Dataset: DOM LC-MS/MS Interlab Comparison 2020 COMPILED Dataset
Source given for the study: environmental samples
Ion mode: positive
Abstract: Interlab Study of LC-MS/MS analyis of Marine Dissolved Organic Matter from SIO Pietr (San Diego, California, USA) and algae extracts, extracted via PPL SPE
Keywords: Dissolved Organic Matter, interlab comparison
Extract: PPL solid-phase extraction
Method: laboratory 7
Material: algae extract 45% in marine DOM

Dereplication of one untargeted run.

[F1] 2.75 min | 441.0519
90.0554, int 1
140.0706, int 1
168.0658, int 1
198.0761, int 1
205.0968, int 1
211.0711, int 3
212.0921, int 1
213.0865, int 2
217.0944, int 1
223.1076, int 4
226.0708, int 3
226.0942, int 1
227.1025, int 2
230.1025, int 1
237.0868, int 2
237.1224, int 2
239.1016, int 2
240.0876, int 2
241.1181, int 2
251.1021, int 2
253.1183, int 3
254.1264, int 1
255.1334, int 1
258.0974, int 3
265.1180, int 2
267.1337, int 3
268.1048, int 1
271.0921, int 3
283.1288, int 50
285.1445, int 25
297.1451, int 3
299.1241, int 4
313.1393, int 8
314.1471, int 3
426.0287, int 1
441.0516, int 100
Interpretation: No confident match or formula.

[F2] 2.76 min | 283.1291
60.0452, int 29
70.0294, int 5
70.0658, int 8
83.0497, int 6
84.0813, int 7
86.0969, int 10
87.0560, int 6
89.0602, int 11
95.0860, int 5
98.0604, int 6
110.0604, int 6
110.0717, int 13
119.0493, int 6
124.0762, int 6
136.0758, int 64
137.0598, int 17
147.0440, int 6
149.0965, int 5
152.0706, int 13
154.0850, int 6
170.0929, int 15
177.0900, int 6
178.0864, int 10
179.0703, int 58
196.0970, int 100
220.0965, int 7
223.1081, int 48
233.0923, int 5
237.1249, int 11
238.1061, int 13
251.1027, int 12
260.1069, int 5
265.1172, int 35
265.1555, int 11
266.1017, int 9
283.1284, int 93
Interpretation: Composition C13H19N2O5+; not identified further. Likely class: Carboxylic acids and derivatives. Co-elutes with F1, which gives this ion as a fragment: possibly formed in the source.
Fragment ions: m/z 60.0452 C2H6NO+; m/z 70.0294 C3H4NO+; m/z 70.0658 C4H8N+; m/z 83.0497 C5H7O+; m/z 84.0813 C5H10N+; m/z 86.0969 C5H12N+; m/z 87.0560 C3H7N2O+; m/z 89.0602 C4H9O2+; m/z 95.0860 C7H11+; m/z 98.0604 C5H8NO+; m/z 110.0604 C6H8NO+; m/z 119.0493 C8H7O+; m/z 124.0762 C7H10NO+; m/z 136.0758 C8H10NO+; m/z 137.0598 C8H9O2+; m/z 147.0440 C9H7O2+; m/z 149.0965 C10H13O+; m/z 152.0706 C8H10NO2+; m/z 178.0864 C10H12NO2+; m/z 179.0703 C10H11O3+; m/z 196.0970 C10H14NO3+; m/z 220.0965 C12H14NO3+; m/z 223.1081 C11H15N2O3+; m/z 233.0923 C12H13N2O3+; m/z 237.1249 C12H17N2O3+; m/z 251.1027 C12H15N2O4+; m/z 283.1284 C13H19N2O5+ (precursor)

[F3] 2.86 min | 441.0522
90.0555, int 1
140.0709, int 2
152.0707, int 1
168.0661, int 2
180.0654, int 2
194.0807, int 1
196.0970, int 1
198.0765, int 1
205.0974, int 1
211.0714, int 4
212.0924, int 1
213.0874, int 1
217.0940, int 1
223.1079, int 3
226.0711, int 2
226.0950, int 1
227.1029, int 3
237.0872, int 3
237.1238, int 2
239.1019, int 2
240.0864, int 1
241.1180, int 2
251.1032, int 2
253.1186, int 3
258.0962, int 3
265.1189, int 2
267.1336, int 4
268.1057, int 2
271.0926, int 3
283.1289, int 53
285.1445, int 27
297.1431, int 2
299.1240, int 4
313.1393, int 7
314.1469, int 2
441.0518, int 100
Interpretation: No annotation.

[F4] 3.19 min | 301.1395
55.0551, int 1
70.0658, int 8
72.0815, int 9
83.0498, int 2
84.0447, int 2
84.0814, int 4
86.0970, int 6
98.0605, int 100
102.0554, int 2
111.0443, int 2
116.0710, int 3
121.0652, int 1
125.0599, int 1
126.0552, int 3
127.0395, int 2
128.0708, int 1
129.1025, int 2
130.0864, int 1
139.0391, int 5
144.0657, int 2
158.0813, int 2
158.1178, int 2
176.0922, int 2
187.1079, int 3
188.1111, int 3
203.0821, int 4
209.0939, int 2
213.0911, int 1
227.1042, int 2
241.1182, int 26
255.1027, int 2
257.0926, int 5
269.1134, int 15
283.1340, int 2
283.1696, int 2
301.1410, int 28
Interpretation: Tentative composition C13H21N2O6+.
Fragment ions: m/z 70.0658 C4H8N+; m/z 72.0815 C4H10N+; m/z 84.0814 C5H10N+; m/z 86.0970 C5H12N+; m/z 98.0605 C5H8NO+; m/z 139.0391 C7H7O3+; m/z 203.0821 C11H11N2O2+; m/z 241.1182 C11H17N2O4+; m/z 269.1134 C12H17N2O5+; m/z 301.1410 C13H21N2O6+ (precursor)

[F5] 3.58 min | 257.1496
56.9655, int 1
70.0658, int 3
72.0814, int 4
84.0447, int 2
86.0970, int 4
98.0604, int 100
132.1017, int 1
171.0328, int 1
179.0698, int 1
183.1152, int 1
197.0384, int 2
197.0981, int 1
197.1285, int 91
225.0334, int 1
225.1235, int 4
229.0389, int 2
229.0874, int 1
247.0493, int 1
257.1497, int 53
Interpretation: Composition C12H21N2O4+; not identified further. Likely class: Carboxylic acids and derivatives.
Fragment ions: m/z 72.0814 C4H10N+; m/z 98.0604 C5H8NO+; m/z 197.1285 C10H17N2O2+; m/z 257.1497 C12H21N2O4+ (precursor)

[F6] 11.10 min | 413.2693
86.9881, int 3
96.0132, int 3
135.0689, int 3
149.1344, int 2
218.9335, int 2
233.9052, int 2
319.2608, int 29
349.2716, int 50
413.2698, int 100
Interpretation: Unknown.

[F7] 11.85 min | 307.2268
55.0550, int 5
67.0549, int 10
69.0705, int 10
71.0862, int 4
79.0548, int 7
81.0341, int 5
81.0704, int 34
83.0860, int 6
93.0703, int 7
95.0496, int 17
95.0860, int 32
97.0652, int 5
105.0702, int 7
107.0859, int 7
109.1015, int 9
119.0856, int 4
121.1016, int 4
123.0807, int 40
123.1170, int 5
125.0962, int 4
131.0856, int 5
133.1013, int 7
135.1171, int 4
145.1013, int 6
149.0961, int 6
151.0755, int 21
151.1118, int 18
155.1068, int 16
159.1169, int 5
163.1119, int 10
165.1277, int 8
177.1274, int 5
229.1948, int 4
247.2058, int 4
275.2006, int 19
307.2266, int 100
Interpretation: Level 3: related to FA 18:4 ethyl ester, with +O -CH2 (+1.9793 Da). 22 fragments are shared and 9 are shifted. Ion C19H31O3+, neutral C19H30O3. The link is tentative.
Fragment ions: m/z 55.0550 C4H7+; m/z 67.0549 C5H7+; m/z 69.0705 C5H9+; m/z 79.0548 C6H7+; m/z 81.0341 C5H5O+; m/z 81.0704 C6H9+; m/z 83.0860 C6H11+; m/z 93.0703 C7H9+; m/z 95.0496 C6H7O+; m/z 95.0860 C7H11+; m/z 97.0652 C6H9O+; m/z 105.0702 C8H9+; m/z 107.0859 C8H11+; m/z 109.1015 C8H13+; m/z 119.0856 C9H11+; m/z 121.1016 C9H13+; m/z 123.0807 C8H11O+; m/z 123.1170 C9H15+; m/z 125.0962 C8H13O+; m/z 131.0856 C10H11+; m/z 133.1013 C10H13+; m/z 135.1171 C10H15+; m/z 145.1013 C11H13+; m/z 149.0961 C10H13O+; m/z 151.0755 C9H11O2+; m/z 151.1118 C10H15O+; m/z 159.1169 C12H15+; m/z 163.1119 C11H15O+; m/z 165.1277 C11H17O+; m/z 177.1274 C12H17O+; m/z 307.2266 C19H31O3+ (precursor)

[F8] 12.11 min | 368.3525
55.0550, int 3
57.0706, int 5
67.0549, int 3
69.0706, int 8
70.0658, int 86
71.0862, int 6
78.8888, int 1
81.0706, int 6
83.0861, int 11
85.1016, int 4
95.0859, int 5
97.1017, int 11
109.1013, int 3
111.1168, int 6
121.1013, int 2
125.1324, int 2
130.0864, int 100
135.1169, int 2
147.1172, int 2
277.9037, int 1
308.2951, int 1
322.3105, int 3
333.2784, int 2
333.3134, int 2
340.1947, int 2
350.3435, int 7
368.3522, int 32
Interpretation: C23H46NO2+; most likely C23H45NO2 as [M+H]+. No structure assigned.
Fragment ions: m/z 57.0706 C4H9+; m/z 69.0706 C5H9+; m/z 70.0658 C4H8N+; m/z 71.0862 C5H11+; m/z 81.0706 C6H9+; m/z 83.0861 C6H11+; m/z 95.0859 C7H11+; m/z 97.1017 C7H13+; m/z 111.1168 C8H15+; m/z 130.0864 C6H12NO2+; m/z 350.3435 C23H44NO+; m/z 368.3522 C23H46NO2+ (precursor)

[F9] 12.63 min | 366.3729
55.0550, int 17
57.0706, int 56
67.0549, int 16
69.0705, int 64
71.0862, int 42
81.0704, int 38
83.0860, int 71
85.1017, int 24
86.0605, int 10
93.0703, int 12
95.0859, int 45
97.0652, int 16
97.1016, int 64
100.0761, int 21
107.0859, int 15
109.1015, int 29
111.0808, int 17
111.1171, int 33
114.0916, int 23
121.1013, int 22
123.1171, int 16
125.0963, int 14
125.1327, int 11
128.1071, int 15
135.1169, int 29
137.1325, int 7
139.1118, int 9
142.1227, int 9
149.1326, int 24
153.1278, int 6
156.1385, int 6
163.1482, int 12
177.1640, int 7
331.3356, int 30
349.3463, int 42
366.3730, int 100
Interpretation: Composition C24H48NO+; not identified further. Likely class: Fatty Acyls.
Fragment ions: m/z 55.0550 C4H7+; m/z 57.0706 C4H9+; m/z 67.0549 C5H7+; m/z 69.0705 C5H9+; m/z 71.0862 C5H11+; m/z 81.0704 C6H9+; m/z 83.0860 C6H11+; m/z 85.1017 C6H13+; m/z 86.0605 C4H8NO+; m/z 93.0703 C7H9+; m/z 95.0859 C7H11+; m/z 97.0652 C6H9O+; m/z 97.1016 C7H13+; m/z 100.0761 C5H10NO+; m/z 107.0859 C8H11+; m/z 109.1015 C8H13+; m/z 111.0808 C7H11O+; m/z 111.1171 C8H15+; m/z 114.0916 C6H12NO+; m/z 121.1013 C9H13+; m/z 123.1171 C9H15+; m/z 125.0963 C8H13O+; m/z 125.1327 C9H17+; m/z 128.1071 C7H14NO+; m/z 135.1169 C10H15+; m/z 137.1325 C10H17+; m/z 139.1118 C9H15O+; m/z 142.1227 C8H16NO+; m/z 149.1326 C11H17+; m/z 153.1278 C10H17O+; m/z 156.1385 C9H18NO+; m/z 163.1482 C12H19+; m/z 177.1640 C13H21+; m/z 366.3730 C24H48NO+ (precursor)

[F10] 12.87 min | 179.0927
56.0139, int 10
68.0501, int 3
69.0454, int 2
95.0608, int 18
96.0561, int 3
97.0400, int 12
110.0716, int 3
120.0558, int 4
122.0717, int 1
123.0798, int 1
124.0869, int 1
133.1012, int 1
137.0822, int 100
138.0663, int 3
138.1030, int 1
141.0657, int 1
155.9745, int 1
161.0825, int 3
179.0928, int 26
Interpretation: Composition C8H11N4O+; not identified further.
Fragment ions: m/z 56.0139 C2H2NO+; m/z 95.0608 C5H7N2+; m/z 97.0400 C4H5N2O+; m/z 120.0558 C6H6N3+; m/z 137.0822 C6H9N4+; m/z 179.0928 C8H11N4O+ (precursor)

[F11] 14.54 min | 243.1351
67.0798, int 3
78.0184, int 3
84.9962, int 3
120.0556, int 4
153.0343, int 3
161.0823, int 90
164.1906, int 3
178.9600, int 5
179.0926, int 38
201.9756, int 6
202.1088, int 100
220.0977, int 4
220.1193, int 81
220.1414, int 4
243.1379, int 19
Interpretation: Composition C12H15N6+; not identified further. This ion alone may not settle the call.
Fragment ions: m/z 161.0823 C8H9N4+; m/z 202.1088 C10H12N5+; m/z 243.1379 C12H15N6+ (precursor)

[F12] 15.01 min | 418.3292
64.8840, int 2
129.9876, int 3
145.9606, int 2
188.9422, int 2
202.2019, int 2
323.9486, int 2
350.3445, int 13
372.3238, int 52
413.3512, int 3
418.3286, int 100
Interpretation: Not annotated.
